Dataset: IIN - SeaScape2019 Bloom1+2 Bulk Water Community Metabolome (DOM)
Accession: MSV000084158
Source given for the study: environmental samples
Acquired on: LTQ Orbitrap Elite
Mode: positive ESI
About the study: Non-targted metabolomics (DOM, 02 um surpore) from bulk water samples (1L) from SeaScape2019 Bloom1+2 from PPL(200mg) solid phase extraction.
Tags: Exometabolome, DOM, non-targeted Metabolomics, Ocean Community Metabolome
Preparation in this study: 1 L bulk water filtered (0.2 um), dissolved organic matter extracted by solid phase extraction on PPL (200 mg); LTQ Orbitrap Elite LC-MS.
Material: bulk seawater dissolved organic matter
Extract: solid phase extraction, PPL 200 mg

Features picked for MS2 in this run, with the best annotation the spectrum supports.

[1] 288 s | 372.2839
strong (>30%): 372.285 [C19H38N3O4+ precursor]
medium (5-30%): 259.201 [C13H27N2O3+] 355.258 [C19H35N2O4+ (NH3 lost)] 242.175 [C13H24NO3+] 89.059
weak (<5%): 227.175 [C12H23N2O2+] 133.086 354.274 [C19H36N3O3+ (H2O lost)] 114.091 [C6H12NO+] 146.117 [C7H16NO2+] 337.128 340.259 [C18H34N3O3+ (CH4O lost)] 291.122 322.248 [C18H32N3O2+ (CH6O2 lost)] 319.117 209.164 [C12H21N2O+] 90.063 134.089
What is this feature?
Ion C19H38N3O4+, likely [M+H]+ of C19H37N3O4; structure open. Class: Fatty Acyls. Estimated probability 0.95.
Ranked candidates for C19H37N3O4 [M+H]+: COC(=O)CCCCCNC(=O)CCCCCNC(=O)CCCCCN (in silico) (17%); none of these (83%)

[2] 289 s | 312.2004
strong (>30%): 87.044 [C4H7O2+] 175.096
medium (5-30%): 131.070 [C6H11O3+] 280.175 [C12H26NO6+ (CH4O lost)] 263.149 [C12H23O6+ (CH7NO lost)] 157.086 [C8H13O3+] 89.059 [C4H9O2+] 294.133
weak (<5%): 133.086 [C6H13O3+] 212.127 [C11H18NO3+] 294.097 294.205 266.138 281.159 219.122 276.123
Annotation?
Ion C13H30NO7+, likely [M+NH4]+ of C13H26O7; structure open. Class: Organooxygen compounds. Estimated probability 0.98.
Ranked candidates for C13H26O7 [M+NH4]+: COCCOCCOCCOCCOCCOC(C)=O (18%); 2-methoxy-1,4,7,10,13,16-hexaoxacyclooctadecane, COC1COCCOCCOCCOCCOCCO1 (7%); COCCOCCOCCOCCOCCOCC=O (3%); none of these (72%)

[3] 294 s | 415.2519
strong (>30%): 89.059 [C4H9O2+ (*CCOCCO)] 133.086 [C6H13O3+ (*CCOCCOCCO)]
medium (5-30%): 177.112 [C8H17O4+ (*CCOCCOCCOCCO)] 107.070 [C4H11O3+ (*OCCOCCO)] 87.044 [C4H7O2+]
weak (<5%): 131.070
What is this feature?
Nonaethylene glycol, OCCOCCOCCOCCOCCOCCOCCOCCOCCO; C18H38O10, [M+H]+. No standard was run. Class: Organooxygen compounds. Estimated probability 0.92.
Ranked candidates for C18H38O10 [M+H]+: Nonaethylene glycol, OCCOCCOCCOCCOCCOCCOCCOCCOCCO (92%); none of these (8%)

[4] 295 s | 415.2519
strong (>30%): 89.059 [C4H9O2+ (*CCOCCO)] 133.086 [C6H13O3+ (*CCOCCOCCO)]
medium (5-30%): 177.112 [C8H17O4+ (*CCOCCOCCOCCO)] 107.070 [C4H11O3+ (*OCCOCCO)] 87.044 [C4H7O2+]
weak (<5%): 131.070
Identity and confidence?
Nonaethylene glycol, OCCOCCOCCOCCOCCOCCOCCOCCOCCO; C18H38O10, [M+H]+. No standard was run. Class: Organooxygen compounds. Estimated probability 0.92.
Ranked candidates for C18H38O10 [M+H]+: Nonaethylene glycol, OCCOCCOCCOCCOCCOCCOCCOCCOCCO (92%); none of these (8%)

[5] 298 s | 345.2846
strong (>30%): 286.237 [C16H32NO3+ (CH5N3 lost)] 345.284 [C17H37N4O3+ precursor] 113.071 [C5H9N2O+] 216.195 [C12H26NO2+] 328.259 [C17H34N3O3+ (NH3 lost)]
medium (5-30%): 70.065 [C4H8N+] 130.097 [C5H12N3O+] 285.253 [C16H33N2O2+ (CH4N2O lost)] 311.232
weak (<5%): 327.095 198.185 [C12H24NO+] 268.225 327.275 327.128 299.128 313.116 257.221 292.236
Which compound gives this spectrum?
The ion is C17H37N4O3+. Estimated probability 0.96.
